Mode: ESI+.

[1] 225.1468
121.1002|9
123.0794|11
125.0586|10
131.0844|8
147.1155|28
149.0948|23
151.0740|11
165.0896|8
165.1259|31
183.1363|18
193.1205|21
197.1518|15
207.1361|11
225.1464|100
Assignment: Ion formula C13H21O3+; adduct and structure open. (p = 1.00). Eluted at 6.9 min.
Assigned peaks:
  121.1002 C9H13+
  123.0794 C8H11O+
  125.0586 C7H9O2+
  131.0844 C10H11+
  147.1155 C11H15+
  149.0948 C10H13O+
  151.0740 C9H11O2+
  165.0896 C10H13O2+
  165.1259 C11H17O+
  183.1363 C11H19O2+
  193.1205 C12H17O2+
  197.1518 C12H21O2+
  207.1361 C13H19O2+
  225.1464 C13H21O3+ precursor

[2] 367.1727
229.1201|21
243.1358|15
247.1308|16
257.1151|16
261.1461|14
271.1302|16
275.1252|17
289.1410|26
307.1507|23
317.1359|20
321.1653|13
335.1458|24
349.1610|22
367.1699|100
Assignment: Ion C19H27O7+, likely [M+H]+ of C19H26O7; structure open. (p = 0.94). Eluted at 6.9 min.
Assigned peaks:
  229.1201 C15H17O2+
  243.1358 C16H19O2+
  247.1308 C15H19O3+
  257.1151 C16H17O3+
  261.1461 C16H21O3+
  271.1302 C17H19O3+
  275.1252 C16H19O4+
  289.1410 C17H21O4+
  307.1507 C17H23O5+
  317.1359 C18H21O5+
  335.1458 C18H23O6+
  349.1610 C19H25O6+
  367.1699 C19H27O7+ precursor

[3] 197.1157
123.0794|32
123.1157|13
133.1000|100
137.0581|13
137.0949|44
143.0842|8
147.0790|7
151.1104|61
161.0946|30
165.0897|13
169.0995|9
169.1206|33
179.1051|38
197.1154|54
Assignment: Ion formula C11H17O3+; adduct and structure open. (p = 0.97). Eluted at 6.9 min.
Assigned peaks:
  123.0794 C8H11O+
  123.1157 C9H15+
  133.1000 C10H13+
  137.0581 C8H9O2+
  137.0949 C9H13O+
  143.0842 C11H11+
  147.0790 C10H11O+
  151.1104 C10H15O+
  161.0946 C11H13O+
  165.0897 C10H13O2+
  169.1206 C10H17O2+
  179.1051 C11H15O2+
  197.1154 C11H17O3+ precursor

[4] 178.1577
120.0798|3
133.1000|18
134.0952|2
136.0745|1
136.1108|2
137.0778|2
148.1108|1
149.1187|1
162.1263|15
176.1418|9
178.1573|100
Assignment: Ion C12H20N+, likely [M+H]+ of C12H19N; structure open. (p = 0.98). Eluted at 6.9 min.
Structure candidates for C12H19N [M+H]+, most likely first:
  2,6-Diisopropylaniline, CC(C)c1cccc(C(C)C)c1N, p=0.31
  not listed, p=0.69
Assigned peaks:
  120.0798 C8H10N+
  133.1000 C10H13+
  134.0952 C9H12N+
  136.1108 C9H14N+
  148.1108 C10H14N+
  162.1263 C11H16N+
  178.1573 C12H20N+ precursor

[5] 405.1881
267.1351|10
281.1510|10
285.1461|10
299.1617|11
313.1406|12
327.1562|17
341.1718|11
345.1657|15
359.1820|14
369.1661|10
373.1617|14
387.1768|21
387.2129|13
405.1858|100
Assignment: Ion formula C22H29O7+; adduct and structure open. (p = 1.00). Eluted at 7.0 min.
Assigned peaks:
  267.1351 C18H19O2+
  281.1510 C19H21O2+
  285.1461 C18H21O3+
  299.1617 C19H23O3+
  313.1406 C19H21O4+
  327.1562 C20H23O4+
  341.1718 C21H25O4+
  345.1657 C20H25O5+
  359.1820 C21H27O5+
  369.1661 C22H25O5+
  373.1617 C21H25O6+
  387.1768 C22H27O6+
  405.1858 C22H29O7+ precursor

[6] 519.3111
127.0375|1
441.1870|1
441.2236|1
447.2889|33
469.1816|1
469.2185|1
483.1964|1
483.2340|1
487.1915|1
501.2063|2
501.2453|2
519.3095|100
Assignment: Unknown. Eluted at 7.0 min.

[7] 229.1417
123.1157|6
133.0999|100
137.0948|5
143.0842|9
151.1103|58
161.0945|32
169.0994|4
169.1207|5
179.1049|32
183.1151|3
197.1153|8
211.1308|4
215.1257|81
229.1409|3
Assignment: Ion C12H21O4+, likely [M+H]+ of C12H20O4; structure open. (p = 0.95). Eluted at 7.0 min.
Assigned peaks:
  123.1157 C9H15+
  133.0999 C10H13+
  137.0948 C9H13O+
  143.0842 C11H11+
  151.1103 C10H15O+
  161.0945 C11H13O+
  169.1207 C10H17O2+
  179.1049 C11H15O2+
  197.1153 C11H17O3+
  215.1257 C11H19O4+
  229.1409 C12H21O4+ precursor

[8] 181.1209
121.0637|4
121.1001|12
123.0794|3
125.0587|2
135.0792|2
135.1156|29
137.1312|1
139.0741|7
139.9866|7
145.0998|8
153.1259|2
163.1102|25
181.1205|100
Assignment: Ion formula C11H17O2+; adduct and structure open. (p = 1.00). Eluted at 7.0 min.
Structure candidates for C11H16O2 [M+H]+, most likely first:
  Dihydroactinidiolide, CC1(C)CCCC2(C)OC(=O)C=C12, p=0.23
  4,4-dimethyl-2-(2-oxopropyl)cyclohex-2-en-1-one, CC(=O)CC1=CC(C)(C)CCC1=O, p=0.03
  not listed, p=0.74
Assigned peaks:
  121.0637 C8H9O+
  121.1001 C9H13+
  123.0794 C8H11O+
  125.0587 C7H9O2+
  135.0792 C9H11O+
  135.1156 C10H15+
  139.0741 C8H11O2+
  145.0998 C11H13+
  153.1259 C10H17O+
  163.1102 C11H15O+
  181.1205 C11H17O2+ precursor

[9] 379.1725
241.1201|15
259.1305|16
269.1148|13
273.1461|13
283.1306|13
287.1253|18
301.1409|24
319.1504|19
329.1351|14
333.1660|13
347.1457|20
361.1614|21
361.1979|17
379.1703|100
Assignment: Ion formula C20H27O7+; adduct and structure open. (p = 1.00). Eluted at 7.0 min.
Assigned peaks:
  241.1201 C16H17O2+
  259.1305 C16H19O3+
  269.1148 C17H17O3+
  273.1461 C17H21O3+
  283.1306 C18H19O3+
  287.1253 C17H19O4+
  301.1409 C18H21O4+
  319.1504 C18H23O5+
  329.1351 C19H21O5+
  333.1660 C19H25O5+
  347.1457 C19H23O6+
  361.1614 C20H25O6+
  379.1703 C20H27O7+ precursor

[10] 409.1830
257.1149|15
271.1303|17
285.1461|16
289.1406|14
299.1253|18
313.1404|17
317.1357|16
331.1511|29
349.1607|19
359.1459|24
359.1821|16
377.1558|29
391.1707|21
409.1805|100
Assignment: Ion C21H29O8+, likely [M+H]+ of C21H28O8; structure open. (p = 0.94). Eluted at 7.0 min.
Assigned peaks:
  257.1149 C16H17O3+
  271.1303 C17H19O3+
  285.1461 C18H21O3+
  289.1406 C17H21O4+
  299.1253 C18H19O4+
  313.1404 C19H21O4+
  317.1357 C18H21O5+
  331.1511 C19H23O5+
  349.1607 C19H25O6+
  359.1459 C20H23O6+
  377.1558 C20H25O7+
  391.1707 C21H27O7+
  409.1805 C21H29O8+ precursor

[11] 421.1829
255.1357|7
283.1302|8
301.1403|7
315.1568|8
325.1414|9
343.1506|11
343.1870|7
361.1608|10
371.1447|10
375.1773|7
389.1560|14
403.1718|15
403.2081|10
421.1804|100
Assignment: Ion formula C22H29O8+; adduct and structure open. (p = 1.00). Eluted at 7.0 min.
Assigned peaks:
  255.1357 C17H19O2+
  283.1302 C18H19O3+
  301.1403 C18H21O4+
  315.1568 C19H23O4+
  325.1414 C20H21O4+
  343.1506 C20H23O5+
  343.1870 C21H27O4+
  361.1608 C20H25O6+
  371.1447 C21H23O6+
  375.1773 C21H27O6+
  389.1560 C21H25O7+
  403.1718 C22H27O7+
  421.1804 C22H29O8+ precursor

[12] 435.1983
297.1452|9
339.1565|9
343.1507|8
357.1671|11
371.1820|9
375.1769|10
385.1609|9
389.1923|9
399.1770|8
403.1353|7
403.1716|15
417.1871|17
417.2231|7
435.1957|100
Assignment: Ion C23H31O8+, likely [M+H]+ of C23H30O8; structure open. (p = 0.87). Eluted at 7.0 min.
Assigned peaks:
  297.1452 C19H21O3+
  339.1565 C21H23O4+
  343.1507 C20H23O5+
  357.1671 C21H25O5+
  371.1820 C22H27O5+
  375.1769 C21H27O6+
  385.1609 C22H25O6+
  389.1923 C22H29O6+
  399.1770 C23H27O6+
  403.1716 C22H27O7+
  417.1871 C23H29O7+
  435.1957 C23H31O8+ precursor

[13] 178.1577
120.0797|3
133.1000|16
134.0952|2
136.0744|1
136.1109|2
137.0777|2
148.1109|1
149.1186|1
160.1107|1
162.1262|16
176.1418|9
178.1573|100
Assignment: Ion C12H20N+, likely [M+H]+ of C12H19N; structure open. (p = 0.98). Eluted at 7.1 min.
Structure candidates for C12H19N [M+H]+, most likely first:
  2,6-Diisopropylaniline, CC(C)c1cccc(C(C)C)c1N, p=0.31
  not listed, p=0.69
Assigned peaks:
  120.0797 C8H10N+
  133.1000 C10H13+
  134.0952 C9H12N+
  136.1109 C9H14N+
  148.1109 C10H14N+
  162.1262 C11H16N+
  178.1573 C12H20N+ precursor

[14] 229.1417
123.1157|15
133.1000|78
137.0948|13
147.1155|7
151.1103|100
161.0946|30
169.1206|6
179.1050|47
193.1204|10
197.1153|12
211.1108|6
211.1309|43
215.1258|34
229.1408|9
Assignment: Ion C12H21O4+, likely [M+H]+ of C12H20O4; structure open. (p = 0.94). Eluted at 7.1 min.
Assigned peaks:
  123.1157 C9H15+
  133.1000 C10H13+
  137.0948 C9H13O+
  147.1155 C11H15+
  151.1103 C10H15O+
  161.0946 C11H13O+
  169.1206 C10H17O2+
  179.1050 C11H15O2+
  193.1204 C12H17O2+
  197.1153 C11H17O3+
  211.1309 C12H19O3+
  215.1258 C11H19O4+
  229.1408 C12H21O4+ precursor

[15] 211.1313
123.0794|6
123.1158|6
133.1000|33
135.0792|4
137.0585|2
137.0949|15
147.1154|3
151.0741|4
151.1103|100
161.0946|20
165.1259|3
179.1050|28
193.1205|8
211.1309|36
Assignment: Ion formula C12H19O3+; adduct and structure open. (p = 1.00). Eluted at 7.1 min.
Assigned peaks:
  123.0794 C8H11O+
  123.1158 C9H15+
  133.1000 C10H13+
  137.0949 C9H13O+
  151.1103 C10H15O+
  161.0946 C11H13O+
  179.1050 C11H15O2+
  193.1205 C12H17O2+
  211.1309 C12H19O3+ precursor

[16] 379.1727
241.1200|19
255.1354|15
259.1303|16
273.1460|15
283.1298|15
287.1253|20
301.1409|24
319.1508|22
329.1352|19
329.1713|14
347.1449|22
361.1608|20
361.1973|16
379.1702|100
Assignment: Ion formula C20H27O7+; adduct and structure open. (p = 1.00). Eluted at 7.1 min.
Assigned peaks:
  241.1200 C16H17O2+
  255.1354 C17H19O2+
  259.1303 C16H19O3+
  273.1460 C17H21O3+
  283.1298 C18H19O3+
  287.1253 C17H19O4+
  301.1409 C18H21O4+
  319.1508 C18H23O5+
  329.1352 C19H21O5+
  347.1449 C19H23O6+
  361.1608 C20H25O6+
  379.1702 C20H27O7+ precursor

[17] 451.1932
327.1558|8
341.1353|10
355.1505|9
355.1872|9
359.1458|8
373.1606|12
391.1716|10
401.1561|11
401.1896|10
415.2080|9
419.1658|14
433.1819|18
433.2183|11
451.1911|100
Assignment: Ion C23H31O9+, likely [M+H]+ of C23H30O9; structure open. (p = 0.83). Eluted at 7.1 min.
Assigned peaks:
  327.1558 C20H23O4+
  341.1353 C20H21O5+
  355.1505 C21H23O5+
  355.1872 C22H27O4+
  359.1458 C20H23O6+
  373.1606 C21H25O6+
  391.1716 C21H27O7+
  401.1561 C22H25O7+
  419.1658 C22H27O8+
  433.1819 C23H29O8+
  451.1911 C23H31O9+ precursor

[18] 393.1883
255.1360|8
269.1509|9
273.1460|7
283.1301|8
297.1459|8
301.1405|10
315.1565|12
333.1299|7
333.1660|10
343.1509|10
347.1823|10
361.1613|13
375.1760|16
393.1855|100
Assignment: Ion C21H29O7+, likely [M+H]+ of C21H28O7; structure open. (p = 0.77). Eluted at 7.1 min.
Assigned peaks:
  255.1360 C17H19O2+
  269.1509 C18H21O2+
  273.1460 C17H21O3+
  283.1301 C18H19O3+
  297.1459 C19H21O3+
  301.1405 C18H21O4+
  315.1565 C19H23O4+
  333.1299 C18H21O6+
  333.1660 C19H25O5+
  343.1509 C20H23O5+
  347.1823 C20H27O5+
  361.1613 C20H25O6+
  375.1760 C21H27O6+
  393.1855 C21H29O7+ precursor

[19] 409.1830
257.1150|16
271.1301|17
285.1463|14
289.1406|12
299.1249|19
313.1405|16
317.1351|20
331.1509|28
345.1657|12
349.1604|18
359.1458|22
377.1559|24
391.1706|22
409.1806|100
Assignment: Ion C21H29O8+, likely [M+H]+ of C21H28O8; structure open. (p = 0.92). Eluted at 7.1 min.
Assigned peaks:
  257.1150 C16H17O3+
  271.1301 C17H19O3+
  285.1463 C18H21O3+
  289.1406 C17H21O4+
  299.1249 C18H19O4+
  313.1405 C19H21O4+
  317.1351 C18H21O5+
  331.1509 C19H23O5+
  345.1657 C20H25O5+
  349.1604 C19H25O6+
  359.1458 C20H23O6+
  377.1559 C20H25O7+
  391.1706 C21H27O7+
  409.1806 C21H29O8+ precursor

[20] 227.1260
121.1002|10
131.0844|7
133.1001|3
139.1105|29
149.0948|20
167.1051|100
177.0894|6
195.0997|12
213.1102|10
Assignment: Ion formula C12H19O4+; adduct and structure open. (p = 1.00). Eluted at 7.1 min.
Assigned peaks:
  121.1002 C9H13+
  131.0844 C10H11+
  139.1105 C9H15O+
  149.0948 C10H13O+
  167.1051 C10H15O2+
  177.0894 C11H13O2+
  195.0997 C11H15O3+
  213.1102 C11H17O4+

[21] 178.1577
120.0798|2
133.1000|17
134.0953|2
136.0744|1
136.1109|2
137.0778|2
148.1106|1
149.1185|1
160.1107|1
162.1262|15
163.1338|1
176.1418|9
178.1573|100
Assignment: Ion C12H20N+, likely [M+H]+ of C12H19N; structure open. (p = 0.98). Eluted at 7.2 min.
Structure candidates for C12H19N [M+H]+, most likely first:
  2,6-Diisopropylaniline, CC(C)c1cccc(C(C)C)c1N, p=0.31
  not listed, p=0.69
Assigned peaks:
  120.0798 C8H10N+
  133.1000 C10H13+
  134.0953 C9H12N+
  136.1109 C9H14N+
  162.1262 C11H16N+
  178.1573 C12H20N+ precursor

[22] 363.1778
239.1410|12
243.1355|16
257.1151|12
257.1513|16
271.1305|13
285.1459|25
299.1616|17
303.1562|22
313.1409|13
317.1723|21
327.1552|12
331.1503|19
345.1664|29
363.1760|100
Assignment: Ion formula C20H27O6+; adduct and structure open. (p = 1.00). Eluted at 7.2 min.
Assigned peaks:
  239.1410 C17H19O+
  243.1355 C16H19O2+
  257.1151 C16H17O3+
  257.1513 C17H21O2+
  271.1305 C17H19O3+
  285.1459 C18H21O3+
  299.1616 C19H23O3+
  303.1562 C18H23O4+
  313.1409 C19H21O4+
  317.1723 C19H25O4+
  327.1552 C20H23O4+
  331.1503 C19H23O5+
  345.1664 C20H25O5+
  363.1760 C20H27O6+ precursor

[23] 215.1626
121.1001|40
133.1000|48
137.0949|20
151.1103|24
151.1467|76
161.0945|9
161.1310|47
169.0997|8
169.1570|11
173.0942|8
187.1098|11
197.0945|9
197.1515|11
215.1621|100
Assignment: Ion C12H23O3+, likely [M+H]+ of C12H22O3; structure open. (p = 0.97). Eluted at 7.2 min.
Assigned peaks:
  121.1001 C9H13+
  133.1000 C10H13+
  137.0949 C9H13O+
  151.1103 C10H15O+
  151.1467 C11H19+
  161.1310 C12H17+
  169.1570 C11H21O+
  197.1515 C12H21O2+
  215.1621 C12H23O3+ precursor

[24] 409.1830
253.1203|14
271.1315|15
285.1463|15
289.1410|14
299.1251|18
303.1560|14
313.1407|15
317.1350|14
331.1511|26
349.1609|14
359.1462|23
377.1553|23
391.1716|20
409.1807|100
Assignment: Ion C21H29O8+, likely [M+H]+ of C21H28O8; structure open. (p = 0.92). Eluted at 7.2 min.
Assigned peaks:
  285.1463 C18H21O3+
  289.1410 C17H21O4+
  299.1251 C18H19O4+
  303.1560 C18H23O4+
  313.1407 C19H21O4+
  317.1350 C18H21O5+
  331.1511 C19H23O5+
  349.1609 C19H25O6+
  359.1462 C20H23O6+
  377.1553 C20H25O7+
  391.1716 C21H27O7+
  409.1807 C21H29O8+ precursor

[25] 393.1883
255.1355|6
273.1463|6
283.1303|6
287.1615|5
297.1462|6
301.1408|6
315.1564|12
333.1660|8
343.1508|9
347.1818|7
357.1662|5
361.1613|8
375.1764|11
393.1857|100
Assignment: Ion C21H29O7+, likely [M+H]+ of C21H28O7; structure open. (p = 0.77). Eluted at 7.3 min.
Assigned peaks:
  255.1355 C17H19O2+
  273.1463 C17H21O3+
  283.1303 C18H19O3+
  287.1615 C18H23O3+
  297.1462 C19H21O3+
  301.1408 C18H21O4+
  315.1564 C19H23O4+
  333.1660 C19H25O5+
  343.1508 C20H23O5+
  347.1818 C20H27O5+
  357.1662 C21H25O5+
  361.1613 C20H25O6+
  375.1764 C21H27O6+
  393.1857 C21H29O7+ precursor

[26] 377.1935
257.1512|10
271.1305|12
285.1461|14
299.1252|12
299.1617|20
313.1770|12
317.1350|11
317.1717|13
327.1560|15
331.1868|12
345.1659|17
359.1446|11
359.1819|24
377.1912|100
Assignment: Ion formula C21H29O6+; adduct and structure open. (p = 1.00). Eluted at 7.3 min.
Assigned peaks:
  257.1512 C17H21O2+
  271.1305 C17H19O3+
  285.1461 C18H21O3+
  299.1252 C18H19O4+
  299.1617 C19H23O3+
  313.1770 C20H25O3+
  317.1350 C18H21O5+
  317.1717 C19H25O4+
  327.1560 C20H23O4+
  331.1868 C20H27O4+
  345.1659 C20H25O5+
  359.1819 C21H27O5+
  377.1912 C21H29O6+ precursor

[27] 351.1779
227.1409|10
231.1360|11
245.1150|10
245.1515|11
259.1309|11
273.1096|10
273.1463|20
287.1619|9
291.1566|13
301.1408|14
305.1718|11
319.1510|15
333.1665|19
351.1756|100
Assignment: Ion C19H27O6+, likely [M+H]+ of C19H26O6; structure open. (p = 0.89). Eluted at 7.3 min.
Assigned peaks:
  227.1409 C16H19O+
  231.1360 C15H19O2+
  245.1150 C15H17O3+
  245.1515 C16H21O2+
  259.1309 C16H19O3+
  273.1096 C16H17O4+
  273.1463 C17H21O3+
  287.1619 C18H23O3+
  291.1566 C17H23O4+
  301.1408 C18H21O4+
  305.1718 C18H25O4+
  319.1510 C18H23O5+
  333.1665 C19H25O5+
  351.1756 C19H27O6+ precursor

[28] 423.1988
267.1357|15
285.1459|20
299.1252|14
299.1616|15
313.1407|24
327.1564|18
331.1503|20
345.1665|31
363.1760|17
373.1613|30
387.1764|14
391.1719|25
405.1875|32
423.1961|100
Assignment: Ion formula probably C22H31O8+. (p = 0.82). Eluted at 7.3 min.
Assigned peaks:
  285.1459 C18H21O3+
  299.1616 C19H23O3+
  313.1407 C19H21O4+
  327.1564 C20H23O4+
  331.1503 C19H23O5+
  345.1665 C20H25O5+
  363.1760 C20H27O6+
  373.1613 C21H25O6+
  387.1764 C22H27O6+
  391.1719 C21H27O7+
  405.1875 C22H29O7+
  423.1961 C22H31O8+ precursor

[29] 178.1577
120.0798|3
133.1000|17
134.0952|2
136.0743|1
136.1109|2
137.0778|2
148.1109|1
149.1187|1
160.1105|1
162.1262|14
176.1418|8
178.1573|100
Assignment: Ion C12H20N+, likely [M+H]+ of C12H19N; structure open. Class: Benzene and substituted derivatives. (p = 0.98). Eluted at 7.3 min.
Structure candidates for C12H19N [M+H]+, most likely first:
  2,6-Diisopropylaniline, CC(C)c1cccc(C(C)C)c1N, p=0.31
  not listed, p=0.69
Assigned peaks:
  120.0798 C8H10N+
  133.1000 C10H13+
  134.0952 C9H12N+
  136.1109 C9H14N+
  148.1109 C10H14N+
  162.1262 C11H16N+
  178.1573 C12H20N+ precursor

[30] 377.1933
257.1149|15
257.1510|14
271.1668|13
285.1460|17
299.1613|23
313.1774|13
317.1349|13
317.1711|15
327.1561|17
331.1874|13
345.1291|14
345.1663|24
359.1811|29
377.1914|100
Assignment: Ion C21H29O6+, likely [M+H]+ of C21H28O6; structure open. (p = 0.90). Eluted at 7.4 min.
Assigned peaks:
  257.1149 C16H17O3+
  257.1510 C17H21O2+
  271.1668 C18H23O2+
  285.1460 C18H21O3+
  299.1613 C19H23O3+
  313.1774 C20H25O3+
  317.1349 C18H21O5+
  317.1711 C19H25O4+
  327.1561 C20H23O4+
  331.1874 C20H27O4+
  345.1663 C20H25O5+
  359.1811 C21H27O5+
  377.1914 C21H29O6+ precursor

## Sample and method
Listed for the study as a whole: Synechococcus, environmental samples
Acquired on: Orbitrap Fusion
Preparation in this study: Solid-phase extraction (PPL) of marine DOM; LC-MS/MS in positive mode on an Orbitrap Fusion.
Material: algal extract diluted in marine DOM
Method: positive mode MS2, Orbitrap Fusion
Project: DOM Interlab-LCMS 2021 - lab20
Tags: DOM, Inter-Lab study
